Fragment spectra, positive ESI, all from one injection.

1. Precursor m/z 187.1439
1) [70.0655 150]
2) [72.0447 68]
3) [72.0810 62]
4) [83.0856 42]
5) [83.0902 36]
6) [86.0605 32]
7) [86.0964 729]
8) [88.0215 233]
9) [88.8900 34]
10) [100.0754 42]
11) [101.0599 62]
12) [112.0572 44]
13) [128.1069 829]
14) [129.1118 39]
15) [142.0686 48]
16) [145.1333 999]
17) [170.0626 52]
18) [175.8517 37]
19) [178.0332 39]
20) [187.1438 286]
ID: C9H18N2O2, seen as [M+H]+; assigned to N-(5-acetamidopentyl)acetamide, CC(=O)NCCCCCNC(C)=O. Likely class: Carboxylic acids and derivatives. Retention 43 s.
Peak formulas, by exact mass: 70.0655 C4H8N+ loss of C5H11NO2; 72.0447 C3H6NO+ loss of C6H13NO; 72.0810 C4H10N+ loss of C5H9NO2; 83.0856 C6H11+ loss of C3H8N2O2; 86.0964 C5H12N+ loss of C4H7NO2; 100.0754 C5H10NO+ loss of C4H9NO; 101.0599 C5H9O2+ loss of C4H10N2; 128.1069 C7H14NO+ loss of C2H5NO; 145.1333 C7H17N2O+ loss of C2H2O; 187.1438 C9H19N2O2+ precursor
Possible structures for C9H18N2O2 [M+H]+ (probability): N-(5-acetamidopentyl)acetamide, CC(=O)NCCCCCNC(C)=O (96%); other (4%)

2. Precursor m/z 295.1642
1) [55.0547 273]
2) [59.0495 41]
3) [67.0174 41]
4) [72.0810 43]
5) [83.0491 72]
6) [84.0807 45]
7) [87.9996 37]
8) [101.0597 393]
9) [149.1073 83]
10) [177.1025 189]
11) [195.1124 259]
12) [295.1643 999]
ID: The ion is C15H23N2O4+. Retention 44 s.
Peak formulas, by exact mass: 55.0547 C4H7+; 59.0495 C3H7O+; 67.0174 C4H3O+; 72.0810 C4H10N+; 83.0491 C5H7O+; 84.0807 C5H10N+; 101.0597 C5H9O2+ loss of C10H14N2O2; 149.1073 C9H13N2+ loss of C6H10O4; 177.1025 C10H13N2O+ loss of C5H10O3; 195.1124 C10H15N2O2+ loss of C5H8O2; 295.1643 C15H23N2O4+ precursor

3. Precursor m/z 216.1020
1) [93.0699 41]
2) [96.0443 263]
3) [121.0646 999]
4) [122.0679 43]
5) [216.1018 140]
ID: Likely formula C13H13NO2 ([M+H]+, ion C13H14NO2+). Retention 45 s.
Peak formulas, by exact mass: 93.0699 C7H9+ loss of C6H5NO2; 96.0443 C5H6NO+ loss of C8H8O; 121.0646 C8H9O+ loss of C5H5NO; 216.1018 C13H14NO2+ precursor

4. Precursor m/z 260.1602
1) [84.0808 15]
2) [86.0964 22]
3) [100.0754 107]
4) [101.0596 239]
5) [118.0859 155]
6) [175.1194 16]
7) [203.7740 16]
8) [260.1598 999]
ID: The ion is C11H22N3O4+. Retention 48 s.
Peak formulas, by exact mass: 84.0808 C5H10N+ loss of C6H12N2O4; 86.0964 C5H12N+ loss of C6H10N2O4; 100.0754 C5H10NO+ loss of C6H12N2O3; 101.0596 C5H9O2+ loss of C6H13N3O2; 118.0859 C5H12NO2+ loss of C6H10N2O2; 260.1598 C11H22N3O4+ precursor

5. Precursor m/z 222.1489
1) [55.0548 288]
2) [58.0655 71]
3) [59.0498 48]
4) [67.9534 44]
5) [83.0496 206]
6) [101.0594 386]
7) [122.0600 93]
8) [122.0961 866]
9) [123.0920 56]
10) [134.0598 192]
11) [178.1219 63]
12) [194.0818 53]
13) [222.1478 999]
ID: The ion is C13H20NO2+. Retention 50 s.
Peak formulas, by exact mass: 55.0548 C4H7+ loss of C9H13NO2; 58.0655 C3H8N+ loss of C10H12O2; 59.0498 C3H7O+ loss of C10H13NO; 83.0496 C5H7O+ loss of C8H13NO; 101.0594 C5H9O2+ loss of C8H11N; 122.0600 C7H8NO+ loss of C6H12O; 122.0961 C8H12N+ loss of C5H8O2; 134.0598 C8H8NO+ loss of C5H12O; 178.1219 C11H16NO+ loss of C2H4O; 222.1478 C13H20NO2+ precursor
Possible structures for C13H20NO2 [M]+ (probability): Cc1cc(C)[n+](CCCCC(=O)O)c(C)c1 (in silico) (14%); other (86%)

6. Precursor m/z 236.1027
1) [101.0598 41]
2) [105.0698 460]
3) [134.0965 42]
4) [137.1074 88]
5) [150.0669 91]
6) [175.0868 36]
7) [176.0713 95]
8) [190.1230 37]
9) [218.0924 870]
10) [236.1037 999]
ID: Likely formula C11H13N3O3 ([M+H]+, ion C11H14N3O3+). Retention 55 s.
Peak formulas, by exact mass: 101.0598 C5H9O2+ loss of C6H5N3O; 105.0698 C8H9+ loss of C3H5N3O3; 134.0965 C9H12N+ loss of C2H2N2O3; 137.1074 C8H13N2+ loss of C3HNO3; 150.0669 C7H8N3O+ loss of C4H6O2; 175.0868 C10H11N2O+ loss of CH3NO2; 176.0713 C10H10NO2+ loss of CH4N2O; 218.0924 C11H12N3O2+ loss of H2O; 236.1037 C11H14N3O3+ precursor

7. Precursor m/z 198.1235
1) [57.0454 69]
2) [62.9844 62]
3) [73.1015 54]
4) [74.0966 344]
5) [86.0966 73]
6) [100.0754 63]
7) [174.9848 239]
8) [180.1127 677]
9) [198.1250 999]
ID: The ion is C9H16N3O2+. Retention 59 s.
Peak formulas, by exact mass: 57.0454 C2H5N2+ loss of C7H11NO2; 73.1015 C5H13+ loss of C4H3N3O2; 74.0966 C4H12N+ loss of C5H4N2O2; 86.0966 C5H12N+ loss of C4H4N2O2; 100.0754 C5H10NO+ loss of C4H6N2O; 180.1127 C9H14N3O+ loss of H2O; 198.1250 C9H16N3O2+ precursor
Possible structures for C9H15N3O2 [M+H]+ (probability): O=C(O)CCCNCCc1cnc[nH]1 (in silico) (13%); CC(CC(=O)O)NCCc1c[nH]cn1 (3%); other (84%)

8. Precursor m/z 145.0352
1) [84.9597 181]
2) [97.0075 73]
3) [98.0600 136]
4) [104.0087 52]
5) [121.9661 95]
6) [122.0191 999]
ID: No annotation. Retention 64 s.

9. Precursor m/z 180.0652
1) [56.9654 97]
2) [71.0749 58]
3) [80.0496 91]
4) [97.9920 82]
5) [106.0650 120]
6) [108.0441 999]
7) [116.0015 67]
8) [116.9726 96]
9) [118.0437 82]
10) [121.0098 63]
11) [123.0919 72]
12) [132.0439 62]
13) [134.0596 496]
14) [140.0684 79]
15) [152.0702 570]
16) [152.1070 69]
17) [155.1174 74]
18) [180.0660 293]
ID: The ion is C9H10NO3+. Retention 77 s.
Peak formulas, by exact mass: 80.0496 C5H6N+ loss of C4H4O3; 106.0650 C7H8N+ loss of C2H2O3; 108.0441 C6H6NO+ loss of C3H4O2; 132.0439 C8H6NO+ loss of CH4O2; 134.0596 C8H8NO+ loss of CH2O2; 152.0702 C8H10NO2+ loss of CO; 180.0660 C9H10NO3+ precursor
Possible structures (probability): 2-[2-formyl-5-(hydroxymethyl)pyrrol-1-yl]propanoic acid, CC(C(=O)O)n1c(C=O)ccc1CO as [M+H-H2O]+ (in silico) (17%); CC1C(=O)OCc2ccc(C=O)n21 as [M+H]+ (4%); other (79%)

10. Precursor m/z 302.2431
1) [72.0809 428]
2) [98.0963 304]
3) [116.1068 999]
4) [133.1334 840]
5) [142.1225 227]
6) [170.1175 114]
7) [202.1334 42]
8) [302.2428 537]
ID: Likely formula C15H31N3O3 ([M+H]+, ion C15H32N3O3+). Likely class: Carboxylic acids and derivatives. Retention 78 s.
Peak formulas, by exact mass: 72.0809 C4H10N+; 98.0963 C6H12N+; 116.1068 C6H14NO+ loss of C9H18N2O2; 133.1334 C6H17N2O+ loss of C9H15NO2; 142.1225 C8H16NO+ loss of C7H16N2O2; 170.1175 C9H16NO2+ loss of C6H16N2O; 302.2428 C15H32N3O3+ precursor

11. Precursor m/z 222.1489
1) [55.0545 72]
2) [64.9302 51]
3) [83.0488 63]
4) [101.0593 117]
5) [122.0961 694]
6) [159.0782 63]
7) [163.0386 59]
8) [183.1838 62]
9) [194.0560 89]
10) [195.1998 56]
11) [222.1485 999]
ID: The ion is C13H20NO2+. Retention 81 s.
Peak formulas, by exact mass: 55.0545 C4H7+ loss of C9H13NO2; 83.0488 C5H7O+ loss of C8H13NO; 101.0593 C5H9O2+ loss of C8H11N; 122.0961 C8H12N+ loss of C5H8O2; 222.1485 C13H20NO2+ precursor
Possible structures for C13H20NO2 [M]+ (probability): Cc1cc(C)[n+](CCCCC(=O)O)c(C)c1 (in silico) (14%); other (86%)

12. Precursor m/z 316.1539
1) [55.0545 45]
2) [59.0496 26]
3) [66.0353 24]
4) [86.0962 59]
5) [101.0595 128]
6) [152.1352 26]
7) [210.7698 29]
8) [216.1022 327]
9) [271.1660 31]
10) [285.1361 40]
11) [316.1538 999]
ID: The ion is C18H22NO4+. Retention 82 s.
Peak formulas, by exact mass: 55.0545 C4H7+; 59.0496 C3H7O+; 86.0962 C5H12N+; 101.0595 C5H9O2+; 216.1022 C13H14NO2+ loss of C5H8O2; 285.1361 C17H19NO3+•; 316.1538 C18H22NO4+ precursor

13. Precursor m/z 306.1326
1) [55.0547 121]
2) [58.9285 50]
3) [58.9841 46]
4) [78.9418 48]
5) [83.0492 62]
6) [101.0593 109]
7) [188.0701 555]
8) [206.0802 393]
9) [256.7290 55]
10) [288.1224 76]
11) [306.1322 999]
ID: Tentative composition C16H20NO5+. Retention 82 s.
Peak formulas, by exact mass: 55.0547 C4H7+; 83.0492 C5H7O+; 101.0593 C5H9O2+; 188.0701 C11H10NO2+ loss of C5H10O3; 206.0802 C11H12NO3+ loss of C5H8O2; 288.1224 C16H18NO4+ loss of H2O; 306.1322 C16H20NO5+ precursor

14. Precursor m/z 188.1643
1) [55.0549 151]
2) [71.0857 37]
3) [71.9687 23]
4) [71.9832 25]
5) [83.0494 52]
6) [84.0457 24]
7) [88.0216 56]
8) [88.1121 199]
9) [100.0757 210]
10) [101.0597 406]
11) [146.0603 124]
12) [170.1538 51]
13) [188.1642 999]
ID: Likely formula C10H21NO2 ([M+H]+, ion C10H22NO2+). Retention 84 s.
Peak formulas, by exact mass: 55.0549 C4H7+ loss of C6H15NO2; 71.0857 C5H11+ loss of C5H11NO2; 83.0494 C5H7O+ loss of C5H15NO; 88.1121 C5H14N+ loss of C5H8O2; 100.0757 C5H10NO+ loss of C5H12O; 101.0597 C5H9O2+ loss of C5H13N; 170.1538 C10H20NO+ loss of H2O; 188.1642 C10H22NO2+ precursor

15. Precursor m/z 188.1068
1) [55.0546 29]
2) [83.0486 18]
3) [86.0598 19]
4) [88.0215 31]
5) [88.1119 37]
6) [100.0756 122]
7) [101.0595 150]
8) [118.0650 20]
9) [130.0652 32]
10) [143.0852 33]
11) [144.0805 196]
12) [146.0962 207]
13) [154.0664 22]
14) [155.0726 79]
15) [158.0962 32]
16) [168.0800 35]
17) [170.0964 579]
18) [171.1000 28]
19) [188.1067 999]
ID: The ion is C12H14NO+. Retention 89 s.
Peak formulas, by exact mass: 55.0546 C4H7+ loss of C8H7NO; 100.0756 C5H10NO+ loss of C7H4; 130.0652 C9H8N+ loss of C3H6O; 143.0852 C11H11+ loss of CH3NO; 144.0805 C10H10N+ loss of C2H4O; 146.0962 C10H12N+ loss of C2H2O; 155.0726 C11H9N+•; 158.0962 C11H12N+ loss of CH2O; 170.0964 C12H12N+ loss of H2O; 188.1067 C12H14NO+ precursor

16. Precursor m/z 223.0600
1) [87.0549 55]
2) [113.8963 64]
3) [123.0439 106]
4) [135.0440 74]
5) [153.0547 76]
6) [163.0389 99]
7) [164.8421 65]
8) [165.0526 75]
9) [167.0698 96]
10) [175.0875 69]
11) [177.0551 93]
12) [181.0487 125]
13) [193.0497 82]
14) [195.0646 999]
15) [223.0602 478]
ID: The ion is C11H11O5+. Retention 104 s.
Peak formulas, by exact mass: 123.0439 C7H7O2+ loss of C4H4O3; 135.0440 C8H7O2+ loss of C3H4O3; 153.0547 C8H9O3+ loss of C3H2O2; 163.0389 C9H7O3+ loss of C2H4O2; 167.0698 C9H11O3+ loss of C2O2; 177.0551 C10H9O3+ loss of CH2O2; 181.0487 C9H9O4+ loss of C2H2O; 193.0497 C10H9O4+ loss of CH2O; 195.0646 C10H11O4+ loss of CO; 223.0602 C11H11O5+ precursor

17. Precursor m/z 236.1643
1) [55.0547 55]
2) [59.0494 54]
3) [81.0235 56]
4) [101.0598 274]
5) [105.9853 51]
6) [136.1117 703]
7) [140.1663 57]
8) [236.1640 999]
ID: The ion is C14H22NO2+. Retention 109 s.
Peak formulas, by exact mass: 55.0547 C4H7+ loss of C10H15NO2; 59.0494 C3H7O+ loss of C11H15NO; 101.0598 C5H9O2+ loss of C9H13N; 136.1117 C9H14N+ loss of C5H8O2; 236.1640 C14H22NO2+ precursor

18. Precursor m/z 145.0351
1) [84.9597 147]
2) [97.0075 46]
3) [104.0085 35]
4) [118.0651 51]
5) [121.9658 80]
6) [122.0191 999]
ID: No confident match or formula. Retention 110 s.

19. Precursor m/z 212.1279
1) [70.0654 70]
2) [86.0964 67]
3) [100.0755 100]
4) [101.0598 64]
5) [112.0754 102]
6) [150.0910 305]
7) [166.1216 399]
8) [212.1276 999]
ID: The ion is C11H18NO3+. Retention 119 s.
Peak formulas, by exact mass: 70.0654 C4H8N+ loss of C7H10O3; 86.0964 C5H12N+ loss of C6H6O3; 100.0755 C5H10NO+ loss of C6H8O2; 101.0598 C5H9O2+ loss of C6H9NO; 112.0754 C6H10NO+ loss of C5H8O2; 150.0910 C9H12NO+ loss of C2H6O2; 166.1216 C10H16NO+ loss of CH2O2; 212.1276 C11H18NO3+ precursor
Possible structures for C11H17NO3 [M+H]+ (probability): 3-methyl-2-(pent-4-ynoylamino)pentanoic acid, C#CCCC(=O)NC(C(=O)O)C(C)CC (7%); 4-methyl-2-(pent-4-ynoylamino)pentanoic acid, C#CCCC(=O)NC(CC(C)C)C(=O)O (6%); C#CCCCC(=O)NC(C(=O)O)C(C)C (in silico) (4%); other (83%)

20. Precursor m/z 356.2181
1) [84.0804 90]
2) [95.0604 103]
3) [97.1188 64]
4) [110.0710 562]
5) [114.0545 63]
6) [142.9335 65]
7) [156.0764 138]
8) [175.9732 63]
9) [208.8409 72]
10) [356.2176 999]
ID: The ion is C17H30N3O5+. Likely class: Carboxylic acids and derivatives. Retention 120 s.
Peak formulas, by exact mass: 84.0804 C5H10N+; 95.0604 C5H7N2+; 110.0710 C5H8N3+; 114.0545 C5H8NO2+; 156.0764 C6H10N3O2+; 356.2176 C17H30N3O5+ precursor
Possible structures for C17H29N3O5 [M+H]+ (probability): N(alpha)-acetyl-N(tele)-(1,4-dihydroxynonan-3-yl)-histidine, CCCCCC(O)C(CCO)n1cnc(CC(NC(C)=O)C(=O)O)c1 (15%); COC(CCCCCCCC(=O)NC(Cc1cnc[nH]1)C(=O)O)OC (in silico) (4%); other (81%)

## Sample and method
Organism: Rattus
Acquired on: Q Exactive
Preparation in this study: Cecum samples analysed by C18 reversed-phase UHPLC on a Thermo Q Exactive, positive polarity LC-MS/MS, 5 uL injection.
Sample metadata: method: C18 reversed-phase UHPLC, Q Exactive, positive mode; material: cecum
Study: SEED - Rat Cecum
